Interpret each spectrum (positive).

{"id": "F1", "z": "1+", "prec_mz": 189.1238, "mz": [118.0865,72.0811,130.0502,144.1022,86.0966,143.1182,84.0446,154.0501,189.1237,102.0551], "relInt": [100,92,81,78,73,31,27,19,13,13], "ann": ["C5H12NO2+","C4H10N+","C5H8NO3+","C7H14NO2+","C5H12N+","C7H15N2O+","C4H6NO+","","C8H17N2O3+ (precursor)","C4H8NO2+"]}
Assignment: Ion C8H17N2O3+, likely [M+H]+ of C8H16N2O3; structure open. Likely class: Carboxylic acids and derivatives. tR 21 s.
Candidates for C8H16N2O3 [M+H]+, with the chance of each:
Ala-Val, CC(N)C(=O)NC(C(=O)O)C(C)C 0.15
2-(3-aminopropanoylamino)-3-methylbutanoic acid, CC(C)C(NC(=O)CCN)C(=O)O 0.04
something else 0.81

{"id": "F2", "z": "1+", "prec_mz": 186.0878, "mz": [186.0878,116.0708,72.0811,115.0505,70.0655,140.0823,84.0445,114.0664,113.0000,128.0709], "relInt": [100,65,26,19,17,14,14,12,11,10], "ann": ["C7H12N3O3+ (precursor)","C5H10NO2+","C4H10N+","C4H7N2O2+","C4H8N+","C6H10N3O+","C4H6NO+","C4H8N3O+","","C6H10NO2+"]}
Assignment: Tentative composition C7H12N3O3+. tR 17 s.

{"id": "F3", "z": "1+", "prec_mz": 182.0816, "mz": [136.0761,165.0549,123.0443,119.0494,147.0443,113.9639,182.0816,137.0794,91.0543,131.9746], "relInt": [100,43,36,22,20,18,9,9,6,5], "ann": ["C8H10NO+","C9H9O3+","C7H7O2+","C8H7O+","C9H7O2+","","C9H12NO3+ (precursor)","","C7H7+",""]}
Assignment: Putatively Tyrosine (C9H11NO3, [M+H]+): O=C(O)C(N)Cc1ccc(O)cc1. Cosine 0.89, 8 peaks. tR 16 s.

{"id": "F4", "z": "1+", "prec_mz": 136.0761, "mz": [91.0543,136.0761,119.0494,121.0650,92.0576,87.0999,95.0604,120.0527,118.0653,109.0649], "relInt": [100,90,63,14,8,7,6,6,5,4], "ann": ["C7H7+","C8H10NO+ (precursor)","C8H7O+","","","","","","C8H8N+",""]}
Assignment: Composition C8H10NO+; not identified further. tR 20 s.

{"id": "F5", "z": "1+", "prec_mz": 132.1023, "mz": [132.1023,86.0965,114.0916,87.0264,72.0811,61.0111,74.0239,58.0656,70.0655,88.0394], "relInt": [100,98,44,36,22,19,15,11,11,11], "ann": ["C6H14NO2+ (precursor)","C5H12N+","C6H12NO+","","C4H10N+","","C2H4NO2+","C3H8N+","C4H8N+","C3H6NO2+"]}
Assignment: Ion C6H14NO2+, likely [M+H]+ of C6H13NO2; structure open. tR 18 s.
Candidates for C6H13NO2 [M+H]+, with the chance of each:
Leucine, CC(C)CC(N)C(=O)O 0.10
Isoleucine, CCC(C)C(N)C(=O)O 0.03
something else 0.87

{"id": "F6", "z": "1+", "prec_mz": 150.0586, "mz": [104.0529,56.0500,133.0321,128.0195,61.0111,102.0551,100.0244,150.0586,110.0089,87.0264], "relInt": [100,95,74,56,31,30,24,14,12,10], "ann": ["C4H10NS+","C3H6N+","C5H9O2S+","","C2H5S+","C4H8NO2+","","C5H12NO2S+ (precursor)","","C4H7S+"]}
Assignment: C5H11NO2S, [M+H]+: Methionine or an isomer (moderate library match). CSCCC(N)C(=O)O. tR 17 s.

{"id": "F7", "z": "1+", "prec_mz": 265.1115, "mz": [122.0715,84.0809,238.0387,130.0866,200.1286,246.1337,256.0493,137.1077,144.0481,194.0494], "relInt": [100,88,48,44,33,31,28,26,24,22], "ann": ["C6H8N3+","C5H10N+","","","","","","C8H13N2+","C6H10NOS+",""]}
Assignment: Composition C12H17N4OS+; not identified further. tR 19 s.

{"id": "F8", "z": "1+", "prec_mz": 250.1286, "mz": [232.1181,186.1129,214.1077,250.1287,72.0811,196.0974,84.0809,204.1234,233.1216,130.0866], "relInt": [100,32,31,20,17,17,16,14,12,10], "ann": ["C10H18NO5+","C9H16NO3+","C10H16NO4+","C10H20NO6+ (precursor)","C4H10N+","C10H14NO3+","C5H10N+","C9H18NO4+","","C6H12NO2+"]}
Assignment: Ion C10H20NO6+, likely [M+H]+ of C10H19NO6; structure open. tR 17 s.
Candidates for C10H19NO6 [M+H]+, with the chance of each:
CC(C)C(NCC1(O)OCC(O)C1O)C(=O)O (in silico) 0.12
CC(C)C(NCC(=O)C(O)C(O)CO)C(=O)O 0.08
something else 0.80

{"id": "F9", "z": "1+", "prec_mz": 155.0817, "mz": [137.0714,110.0715,95.0605,155.0817,139.0506,114.0552,109.0763,138.0746,113.9640,112.0871], "relInt": [100,73,53,47,15,9,8,8,7,5], "ann": ["C7H9N2O+","","C5H7N2+","C7H11N2O2+ (precursor)","C6H7N2O2+","C5H8NO2+","C6H9N2+","","",""]}
Assignment: Ion C7H11N2O2+, likely [M+H]+ of C7H10N2O2; structure open. tR 18 s.
Candidates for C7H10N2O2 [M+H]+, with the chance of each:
3-(1-methylimidazol-4-yl)propanoic acid, Cn1cnc(CCC(=O)O)c1 0.13
something else 0.87

{"id": "F10", "z": "1+", "prec_mz": 186.0766, "mz": [116.0708,128.0709,186.0765,70.0654,142.0502,84.0445,114.0552,115.0504,72.0811,130.0502], "relInt": [100,41,33,16,16,14,12,11,10,9], "ann": ["C5H10NO2+","C6H10NO2+","C8H12NO4+ (precursor)","C4H8N+","C6H8NO3+","C4H6NO+","C5H8NO2+","","C4H10N+","C5H8NO3+"]}
Assignment: Composition C8H12NO4+; not identified further. Likely class: Carboxylic acids and derivatives. tR 19 s.

{"id": "F11", "z": "1+", "prec_mz": 128.1073, "mz": [84.0445,84.0809,128.1073,100.0244,105.0034,82.0653,86.0602,86.9928,72.0811,118.0351], "relInt": [100,62,59,45,35,20,14,13,13,11], "ann": ["C4H6NO+","C5H10N+","C7H14NO+ (precursor)","","","C5H8N+","C4H8NO+","","C4H10N+",""]}
Assignment: Composition C7H14NO+; not identified further. May be an in-source fragment. tR 19 s.

{"id": "F12", "z": "1+", "prec_mz": 159.1493, "mz": [86.0965,142.1229,159.1493,101.0598,60.0812,72.0811,86.0602,113.9639,143.1262,142.0866], "relInt": [100,78,59,31,18,13,10,9,7,7], "ann": ["C5H12N+ from *CCCCCN","C8H16NO+","C8H19N2O+ (precursor)","","C3H10N+","C4H10N+ from *CCCCN","C4H8NO+ from *CNC(=O)CC","","",""]}
Assignment: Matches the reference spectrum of C3:0 Cadaverine. Formula C8H18N2O, ion [M+H]+, structure C(CN)CCCNC(=O)CC. tR 19 s.

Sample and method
Organism or sample type: Homo sapiens
Instrument: Q Exactive
Preparation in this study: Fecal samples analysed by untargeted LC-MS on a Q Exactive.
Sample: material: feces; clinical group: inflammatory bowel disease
Dataset: IBD Stool Samples Metabolomics
Keywords: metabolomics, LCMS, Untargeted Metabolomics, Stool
